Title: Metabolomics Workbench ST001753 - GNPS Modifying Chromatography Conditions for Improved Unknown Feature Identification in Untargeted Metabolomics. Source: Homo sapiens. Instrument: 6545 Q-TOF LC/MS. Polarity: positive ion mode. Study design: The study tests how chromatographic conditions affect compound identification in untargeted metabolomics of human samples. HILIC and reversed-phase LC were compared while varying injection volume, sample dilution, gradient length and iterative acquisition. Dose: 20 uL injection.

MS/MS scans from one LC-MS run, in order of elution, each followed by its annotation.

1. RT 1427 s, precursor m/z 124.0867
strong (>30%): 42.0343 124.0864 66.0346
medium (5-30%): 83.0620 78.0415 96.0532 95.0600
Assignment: Likely formula C6H9N3 ([M+H]+, ion C6H10N3+). Confidence 0.95.
Possible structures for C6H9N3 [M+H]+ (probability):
  2,4,6-trimethyl-1,3,5-triazine, Cc1nc(C)nc(C)n1, p=0.11
  Cyanomethine, Cc1cc(N)nc(C)n1, p=0.09
  2,5-dimethylpyrimidin-4-amine, Cc1ncc(C)c(N)n1, p=0.03
  other, p=0.77
Peak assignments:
  124.0864 = C6H10N3+ (precursor)
  95.0600 = C5H7N2+ loss of CH3N
  66.0346 = C4H4N+ loss of C2H6N2
  42.0343 = C2H4N+ loss of C4H6N2

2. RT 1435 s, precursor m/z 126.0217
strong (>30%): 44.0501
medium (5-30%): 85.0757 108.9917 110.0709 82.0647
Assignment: Best structure, with high confidence: Taurine, NCCS(=O)(=O)O (C2H7NO3S, [M+H]+). Class: Organic sulfonic acids and derivatives. Confidence 0.97.
Possible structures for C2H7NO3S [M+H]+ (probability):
  Taurine, NCCS(=O)(=O)O, p=0.97
  other, p=0.03
Peak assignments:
  44.0501 = C2H6N+ loss of H2O3S

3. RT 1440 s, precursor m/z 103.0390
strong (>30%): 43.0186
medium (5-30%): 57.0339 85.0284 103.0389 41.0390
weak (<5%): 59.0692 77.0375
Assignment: The ion is C4H7O3+. Confidence 1.00.
Peak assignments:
  103.0389 = C4H7O3+ (precursor)
  85.0284 = C4H5O2+ loss of H2O
  57.0339 = C3H5O+ loss of CH2O2
  43.0186 = C2H3O+ loss of C2H4O2
  41.0390 = C3H5+ loss of CH2O3

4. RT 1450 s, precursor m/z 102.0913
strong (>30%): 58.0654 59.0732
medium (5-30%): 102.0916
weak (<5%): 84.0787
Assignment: The ion is C5H12NO+. Class: Organonitrogen compounds. May be an in-source fragment. Confidence 0.97.
Peak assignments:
  102.0916 = C5H12NO+ (precursor)
  58.0654 = C3H8N+ loss of C2H4O

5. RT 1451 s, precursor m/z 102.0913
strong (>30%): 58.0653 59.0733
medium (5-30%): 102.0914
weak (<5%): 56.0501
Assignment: The ion is C5H12NO+. Class: Organonitrogen compounds. Confidence 0.97.
Peak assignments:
  102.0914 = C5H12NO+ (precursor)
  58.0653 = C3H8N+ loss of C2H4O

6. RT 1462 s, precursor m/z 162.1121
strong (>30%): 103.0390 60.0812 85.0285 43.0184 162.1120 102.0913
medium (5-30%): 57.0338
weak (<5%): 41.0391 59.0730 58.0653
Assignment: The ion is C7H16NO3+. Class: Organonitrogen compounds. Confidence 1.00.
Peak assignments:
  162.1120 = C7H16NO3+ (precursor)
  103.0390 = C4H7O3+ loss of C3H9N
  102.0913 = C5H12NO+ loss of C2H4O2
  85.0285 = C4H5O2+ loss of C3H11NO
  60.0812 = C3H10N+
  57.0338 = C3H5O+
  43.0184 = C2H3O+

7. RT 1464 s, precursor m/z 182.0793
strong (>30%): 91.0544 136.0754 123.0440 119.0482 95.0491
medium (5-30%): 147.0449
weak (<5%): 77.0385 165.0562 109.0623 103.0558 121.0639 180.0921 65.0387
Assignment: Best structure, with high confidence: Tyrosine, NC(Cc1ccc(O)cc1)C(=O)O (C9H11NO3, [M+H]+). Class: Carboxylic acids and derivatives. Confidence 0.90.
Possible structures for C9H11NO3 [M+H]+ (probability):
  Tyrosine, NC(Cc1ccc(O)cc1)C(=O)O, p=0.90
  other, p=0.10
Peak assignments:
  147.0449 = C9H7O2+ loss of H2O + NH3
  136.0754 = C8H10NO+ tyrosine immonium
  123.0440 = C7H7O2+ loss of C2H5NO
  119.0482 = C8H7O+ loss of CH5NO2
  95.0491 = C6H7O+ loss of C3H5NO2
  91.0544 = C7H7+ benzyl/tropylium
  77.0385 = C6H5+ phenyl

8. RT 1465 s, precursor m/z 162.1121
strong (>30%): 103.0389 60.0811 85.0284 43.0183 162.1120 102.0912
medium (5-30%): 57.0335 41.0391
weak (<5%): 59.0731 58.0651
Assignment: The ion is C7H16NO3+. Class: Organonitrogen compounds. Confidence 1.00.
Peak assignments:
  162.1120 = C7H16NO3+ (precursor)
  103.0389 = C4H7O3+ loss of C3H9N
  102.0912 = C5H12NO+ loss of C2H4O2
  85.0284 = C4H5O2+ loss of C3H11NO
  60.0811 = C3H10N+
  57.0335 = C3H5O+
  43.0183 = C2H3O+
  41.0391 = C3H5+

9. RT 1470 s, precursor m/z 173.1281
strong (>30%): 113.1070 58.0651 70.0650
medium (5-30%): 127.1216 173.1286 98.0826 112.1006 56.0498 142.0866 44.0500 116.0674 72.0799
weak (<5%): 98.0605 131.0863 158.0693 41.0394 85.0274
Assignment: Likely formula C8H16N2O2 ([M+H]+, ion C8H17N2O2+). Confidence 0.99.
Possible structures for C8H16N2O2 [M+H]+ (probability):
  2-(1,4-dimethylpiperazin-2-yl)acetic acid, CN1CCN(C)C(CC(=O)O)C1, p=0.41
  other, p=0.59
Peak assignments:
  173.1286 = C8H17N2O2+ (precursor)
  142.0866 = C7H12NO2+ loss of CH5N
  113.1070 = C6H13N2+ loss of C2H4O2
  72.0799 = C4H10N+
  70.0650 = C4H8N+
  58.0651 = C3H8N+
  56.0498 = C3H6N+
  44.0500 = C2H6N+

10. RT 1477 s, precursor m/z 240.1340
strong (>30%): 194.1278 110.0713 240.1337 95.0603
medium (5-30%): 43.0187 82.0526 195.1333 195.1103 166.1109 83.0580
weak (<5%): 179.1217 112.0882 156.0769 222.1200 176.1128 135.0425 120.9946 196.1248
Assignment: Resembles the [M+H]+ spectrum of a known compound (CCCC(C)NC(Cc1cnc[nH]1)C(=O)O, m/z 226.1550); the precursor differs by +O -H2. 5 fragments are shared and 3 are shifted. That gives C11H17N3O3 ([M+H]+). Likely change: CH2 oxidized to a carbonyl. Treat the relationship as a lead only.
Peak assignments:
  240.1337 = C11H18N3O3+ (precursor)
  194.1278 = C10H16N3O+ loss of CH2O2
  156.0769 = C6H10N3O2+ loss of C5H8O
  110.0713 = C5H8N3+
  95.0603 = C5H7N2+

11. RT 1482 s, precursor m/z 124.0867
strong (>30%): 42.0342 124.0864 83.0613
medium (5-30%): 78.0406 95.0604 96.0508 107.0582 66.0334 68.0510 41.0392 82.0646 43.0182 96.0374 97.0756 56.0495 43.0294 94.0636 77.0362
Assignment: The ion is C6H10N3+. Confidence 1.00.
Peak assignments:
  124.0864 = C6H10N3+ (precursor)
  97.0756 = C5H9N2+ loss of HCN
  95.0604 = C5H7N2+ loss of CH3N
  83.0613 = C4H7N2+ loss of C2H3N
  82.0646 = C5H8N+ loss of CH2N2
  66.0334 = C4H4N+ loss of C2H6N2
  56.0495 = C3H6N+ loss of C3H4N2
  42.0342 = C2H4N+ loss of C4H6N2
  41.0392 = C3H5+ loss of C3H5N3

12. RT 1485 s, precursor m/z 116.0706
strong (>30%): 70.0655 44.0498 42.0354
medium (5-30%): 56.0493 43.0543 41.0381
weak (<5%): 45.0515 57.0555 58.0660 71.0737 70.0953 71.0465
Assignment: The ion is C5H10NO2+. Confidence 1.00.
Peak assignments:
  70.0655 = C4H8N+ loss of CH2O2
  56.0493 = C3H6N+ loss of C2H4O2
  44.0498 = C2H6N+ loss of C3H4O2
  43.0543 = C3H7+ loss of C2H3NO2
  41.0381 = C3H5+ loss of C2H5NO2

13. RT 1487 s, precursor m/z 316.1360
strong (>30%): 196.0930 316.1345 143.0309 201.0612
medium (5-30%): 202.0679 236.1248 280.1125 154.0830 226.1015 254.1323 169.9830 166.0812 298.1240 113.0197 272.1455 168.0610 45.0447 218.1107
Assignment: Likely formula C12H23NO7 ([M+Na]+, ion C12H23NNaO7+). Class: Carboxylic acids and derivatives. Confidence 0.97.
Possible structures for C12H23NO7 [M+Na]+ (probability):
  CC(C)CC(NC(C=O)C(O)C(O)C(O)CO)C(=O)O, p=0.09
  CCC(C)C(NC(C=O)C(O)C(O)C(O)CO)C(=O)O (in silico), p=0.08
  other, p=0.83
Peak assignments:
  316.1345 = C12H23NNaO7+ (precursor)
  298.1240 = C12H21NNaO6+ loss of H2O
  272.1455 = C11H23NNaO5+ loss of CO2
  236.1248 = C11H19NNaO3+ loss of CH4O4
  202.0679 = C6H13NNaO5+
  196.0930 = C8H15NNaO3+
  154.0830 = C6H13NNaO2+
  143.0309 = C4H8NaO4+

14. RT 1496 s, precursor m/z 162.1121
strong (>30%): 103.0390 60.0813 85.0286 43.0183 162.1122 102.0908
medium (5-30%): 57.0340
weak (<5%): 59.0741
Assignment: The ion is C7H16NO3+. Class: Organonitrogen compounds. Confidence 1.00.
Peak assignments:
  162.1122 = C7H16NO3+ (precursor)
  103.0390 = C4H7O3+ loss of C3H9N
  102.0908 = C5H12NO+ loss of C2H4O2
  85.0286 = C4H5O2+ loss of C3H11NO
  60.0813 = C3H10N+
  57.0340 = C3H5O+
  43.0183 = C2H3O+

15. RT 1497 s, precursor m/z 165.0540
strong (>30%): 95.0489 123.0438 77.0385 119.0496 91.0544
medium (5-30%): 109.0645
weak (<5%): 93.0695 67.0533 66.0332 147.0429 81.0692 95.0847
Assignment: Level 3: related to the [M+H-H2O]+ ion of Tropic acid, O=C(O)C(CO)c1ccccc1, with +O (+15.9949 Da). 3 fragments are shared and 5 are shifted. That gives C9H9O3+. Probably an extra oxygen (hydroxylated or oxidized form); the site is not known. The scaffold is a hypothesis.
Peak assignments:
  147.0429 = C9H7O2+ loss of H2O
  123.0438 = C7H7O2+ loss of C2H2O
  119.0496 = C8H7O+ loss of CH2O2
  109.0645 = C7H9O+ loss of C2O2
  95.0489 = C6H7O+ loss of C3H2O2
  93.0695 = C7H9+ loss of C2O3
  91.0544 = C7H7+ loss of C2H2O3
  77.0385 = C6H5+ loss of C3H4O3

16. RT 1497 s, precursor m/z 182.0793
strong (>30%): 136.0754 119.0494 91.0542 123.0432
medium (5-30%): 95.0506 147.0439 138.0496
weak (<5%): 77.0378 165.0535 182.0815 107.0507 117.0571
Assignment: Best structure, with high confidence: Tyrosine, NC(Cc1ccc(O)cc1)C(=O)O (C9H11NO3, [M+H]+). Class: Carboxylic acids and derivatives. Confidence 0.90.
Possible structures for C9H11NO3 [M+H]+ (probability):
  Tyrosine, NC(Cc1ccc(O)cc1)C(=O)O, p=0.90
  other, p=0.10
Peak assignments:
  182.0815 = C9H12NO3+ (precursor)
  147.0439 = C9H7O2+ loss of H2O + NH3
  136.0754 = C8H10NO+ tyrosine immonium
  123.0432 = C7H7O2+ loss of C2H5NO
  119.0494 = C8H7O+ loss of CH5NO2
  91.0542 = C7H7+ benzyl/tropylium
  77.0378 = C6H5+ phenyl

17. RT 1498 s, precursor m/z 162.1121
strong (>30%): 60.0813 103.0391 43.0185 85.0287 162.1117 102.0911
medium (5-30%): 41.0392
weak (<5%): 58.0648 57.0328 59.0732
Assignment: The ion is C7H16NO3+. Class: Organonitrogen compounds. Confidence 1.00.
Peak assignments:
  162.1117 = C7H16NO3+ (precursor)
  103.0391 = C4H7O3+ loss of C3H9N
  102.0911 = C5H12NO+ loss of C2H4O2
  85.0287 = C4H5O2+ loss of C3H11NO
  60.0813 = C3H10N+
  58.0648 = C3H8N+
  57.0328 = C3H5O+
  43.0185 = C2H3O+
  41.0392 = C3H5+

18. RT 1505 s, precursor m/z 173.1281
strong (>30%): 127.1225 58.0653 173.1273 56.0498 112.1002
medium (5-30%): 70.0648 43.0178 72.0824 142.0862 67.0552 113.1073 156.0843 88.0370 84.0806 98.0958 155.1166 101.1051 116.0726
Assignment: Likely formula C8H16N2O2 ([M+H]+, ion C8H17N2O2+). Class: Carboxylic acids and derivatives. Confidence 0.97.
Possible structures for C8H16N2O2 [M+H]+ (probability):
  2-(3,4-dimethylpiperazin-1-yl)acetic acid, CC1CN(CC(=O)O)CCN1C, p=0.10
  other, p=0.90
Peak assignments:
  173.1273 = C8H17N2O2+ (precursor)
  142.0862 = C7H12NO2+ loss of CH5N
  127.1225 = C7H15N2+ loss of CH2O2
  113.1073 = C6H13N2+ loss of C2H4O2
  98.0958 = C6H12N+ loss of C2H5NO2
  84.0806 = C5H10N+ loss of C3H7NO2
  70.0648 = C4H8N+
  58.0653 = C3H8N+
  56.0498 = C3H6N+
  43.0178 = C2H3O+

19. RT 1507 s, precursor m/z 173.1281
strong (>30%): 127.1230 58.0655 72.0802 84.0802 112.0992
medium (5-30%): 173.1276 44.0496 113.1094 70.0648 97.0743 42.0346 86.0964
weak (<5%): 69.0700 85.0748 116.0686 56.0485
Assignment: Likely formula C8H16N2O2 ([M+H]+, ion C8H17N2O2+). Class: Carboxylic acids and derivatives. Confidence 0.97.
Possible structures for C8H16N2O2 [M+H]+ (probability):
  2-(3,4-dimethylpiperazin-1-yl)acetic acid, CC1CN(CC(=O)O)CCN1C, p=0.10
  other, p=0.90
Peak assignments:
  173.1276 = C8H17N2O2+ (precursor)
  127.1230 = C7H15N2+ loss of CH2O2
  86.0964 = C5H12N+ loss of C3H5NO2
  84.0802 = C5H10N+ loss of C3H7NO2
  72.0802 = C4H10N+
  70.0648 = C4H8N+
  69.0700 = C5H9+
  58.0655 = C3H8N+
  44.0496 = C2H6N+
  42.0346 = C2H4N+

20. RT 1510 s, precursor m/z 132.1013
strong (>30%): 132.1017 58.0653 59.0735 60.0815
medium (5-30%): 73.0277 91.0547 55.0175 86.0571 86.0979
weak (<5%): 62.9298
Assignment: The ion is C6H14NO2+. Class: Organonitrogen compounds. Confidence 1.00.
Possible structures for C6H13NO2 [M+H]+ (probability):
  Beta-alanine betaine, C[N+](C)(C)CCC(=O)[O-], p=0.44
  other, p=0.56
Peak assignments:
  132.1017 = C6H14NO2+ (precursor)
  73.0277 = C3H5O2+ loss of C3H9N
  60.0815 = C3H10N+ loss of C3H4O2
  58.0653 = C3H8N+ loss of C3H6O2
  55.0175 = C3H3O+ loss of C3H11NO

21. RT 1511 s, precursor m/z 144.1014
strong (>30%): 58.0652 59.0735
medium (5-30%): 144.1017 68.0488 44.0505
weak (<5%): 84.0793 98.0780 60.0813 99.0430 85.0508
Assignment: The ion is C7H14NO2+. Confidence 1.00.
Possible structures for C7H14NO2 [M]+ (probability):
  trimethyl-(2-oxooxolan-3-yl)azanium, C[N+](C)(C)C1CCOC1=O, p=0.15
  4-(trimethylammonio)but-2-enoate, C[N+](C)(C)CC=CC(=O)O, p=0.07
  other, p=0.78
Peak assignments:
  144.1017 = C7H14NO2+ (precursor)
  68.0488 = C4H6N+ loss of C3H8O2
  58.0652 = C3H8N+ loss of C4H6O2

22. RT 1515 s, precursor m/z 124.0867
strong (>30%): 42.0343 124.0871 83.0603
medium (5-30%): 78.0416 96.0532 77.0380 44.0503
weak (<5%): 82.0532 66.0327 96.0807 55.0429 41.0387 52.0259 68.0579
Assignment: The ion is C6H10N3+. Confidence 1.00.
Peak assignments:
  124.0871 = C6H10N3+ (precursor)
  83.0603 = C4H7N2+ loss of C2H3N
  44.0503 = C2H6N+ loss of C4H4N2
  42.0343 = C2H4N+ loss of C4H6N2

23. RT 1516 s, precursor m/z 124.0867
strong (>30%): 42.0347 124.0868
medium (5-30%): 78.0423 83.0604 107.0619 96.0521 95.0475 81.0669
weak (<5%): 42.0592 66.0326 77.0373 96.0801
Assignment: Likely formula C6H9N3 ([M+H]+, ion C6H10N3+). Confidence 0.96.
Possible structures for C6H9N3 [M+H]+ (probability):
  2,4,6-trimethyl-1,3,5-triazine, Cc1nc(C)nc(C)n1, p=0.11
  Cyanomethine, Cc1cc(N)nc(C)n1, p=0.09
  2,5-dimethylpyrimidin-4-amine, Cc1ncc(C)c(N)n1, p=0.03
  other, p=0.77
Peak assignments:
  124.0868 = C6H10N3+ (precursor)
  83.0604 = C4H7N2+ loss of C2H3N
  42.0347 = C2H4N+ loss of C4H6N2

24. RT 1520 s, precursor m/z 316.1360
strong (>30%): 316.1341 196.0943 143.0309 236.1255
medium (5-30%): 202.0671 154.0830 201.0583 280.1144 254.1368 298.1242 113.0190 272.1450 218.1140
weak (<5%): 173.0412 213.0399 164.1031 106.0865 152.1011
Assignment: Likely formula C12H23NO7 ([M+Na]+, ion C12H23NNaO7+). Class: Carboxylic acids and derivatives. Confidence 0.98.
Possible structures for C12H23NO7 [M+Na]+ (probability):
  CC(C)CC(NC(C=O)C(O)C(O)C(O)CO)C(=O)O, p=0.09
  CCC(C)C(NC(C=O)C(O)C(O)C(O)CO)C(=O)O (in silico), p=0.08
  other, p=0.83
Peak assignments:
  316.1341 = C12H23NNaO7+ (precursor)
  298.1242 = C12H21NNaO6+ loss of H2O
  272.1450 = C11H23NNaO5+ loss of CO2
  254.1368 = C11H21NNaO4+ loss of CH2O3
  236.1255 = C11H19NNaO3+ loss of CH4O4
  202.0671 = C6H13NNaO5+
  196.0943 = C8H15NNaO3+
  173.0412 = C5H10NaO5+
  154.0830 = C6H13NNaO2+
  143.0309 = C4H8NaO4+
  106.0865 = C4H12NO2+

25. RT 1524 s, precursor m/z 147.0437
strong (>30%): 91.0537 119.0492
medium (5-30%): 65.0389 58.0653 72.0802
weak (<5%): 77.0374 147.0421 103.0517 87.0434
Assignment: The ion is C9H7O2+. Confidence 1.00.
Peak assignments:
  119.0492 = C8H7O+ loss of CO
  91.0537 = C7H7+ loss of C2O2
  65.0389 = C5H5+ loss of C4H2O2

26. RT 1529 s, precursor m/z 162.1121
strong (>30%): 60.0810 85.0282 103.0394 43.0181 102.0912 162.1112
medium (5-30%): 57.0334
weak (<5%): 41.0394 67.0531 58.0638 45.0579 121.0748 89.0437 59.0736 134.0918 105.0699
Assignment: The ion is C7H16NO3+. Class: Organonitrogen compounds. Confidence 1.00.
Peak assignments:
  162.1112 = C7H16NO3+ (precursor)
  103.0394 = C4H7O3+ loss of C3H9N
  102.0912 = C5H12NO+ loss of C2H4O2
  85.0282 = C4H5O2+ loss of C3H11NO
  60.0810 = C3H10N+
  57.0334 = C3H5O+
  43.0181 = C2H3O+
  41.0394 = C3H5+

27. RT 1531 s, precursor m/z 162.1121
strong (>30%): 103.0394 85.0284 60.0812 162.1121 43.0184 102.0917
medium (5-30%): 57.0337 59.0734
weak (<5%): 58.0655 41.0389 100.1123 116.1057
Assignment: The ion is C7H16NO3+. Class: Organonitrogen compounds. Confidence 1.00.
Peak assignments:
  162.1121 = C7H16NO3+ (precursor)
  103.0394 = C4H7O3+ loss of C3H9N
  102.0917 = C5H12NO+ loss of C2H4O2
  85.0284 = C4H5O2+ loss of C3H11NO
  60.0812 = C3H10N+
  58.0655 = C3H8N+
  57.0337 = C3H5O+
  43.0184 = C2H3O+

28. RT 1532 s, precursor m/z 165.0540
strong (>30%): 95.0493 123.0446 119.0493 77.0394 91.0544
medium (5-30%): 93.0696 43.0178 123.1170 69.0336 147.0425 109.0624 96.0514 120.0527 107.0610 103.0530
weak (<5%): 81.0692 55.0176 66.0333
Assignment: Level 3: related to the [M+H-H2O]+ ion of Tropic acid, O=C(O)C(CO)c1ccccc1, with +O (+15.9949 Da). 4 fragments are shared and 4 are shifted. That gives C9H9O3+. The scaffold is a hypothesis.
Peak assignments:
  123.0446 = C7H7O2+ loss of C2H2O
  119.0493 = C8H7O+ loss of CH2O2
  95.0493 = C6H7O+ loss of C3H2O2
  93.0696 = C7H9+ loss of C2O3
  91.0544 = C7H7+ loss of C2H2O3
  77.0394 = C6H5+ loss of C3H4O3

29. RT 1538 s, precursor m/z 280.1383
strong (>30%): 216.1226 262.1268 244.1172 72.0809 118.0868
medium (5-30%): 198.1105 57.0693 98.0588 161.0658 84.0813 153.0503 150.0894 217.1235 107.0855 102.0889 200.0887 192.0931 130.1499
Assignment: Likely formula C11H21NO7 ([M+H]+, ion C11H22NO7+). Class: Carboxylic acids and derivatives. Confidence 0.95.
Possible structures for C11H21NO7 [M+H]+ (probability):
  CC(C)C(NCC(=O)C(O)C(O)C(O)CO)C(=O)O, p=0.10
  N-(1-Deoxy-1-fructosyl)valine, CC(C)C(NCC1(O)OC(CO)C(O)C1O)C(=O)O, p=0.08
  N-(1-deoxy-fructopyranos-1-yl)-valine betaine, CC(C)C(NCC1(O)OCC(O)C(O)C1O)C(=O)O, p=0.03
  other, p=0.79
Peak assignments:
  262.1268 = C11H20NO6+ loss of H2O
  244.1172 = C11H18NO5+ loss of 2 H2O
  216.1226 = C10H18NO4+ loss of CH2O2 + H2O
  118.0868 = C5H12NO2+
  107.0855 = C8H11+
  84.0813 = C5H10N+
  72.0809 = C4H10N+
  57.0693 = C4H9+
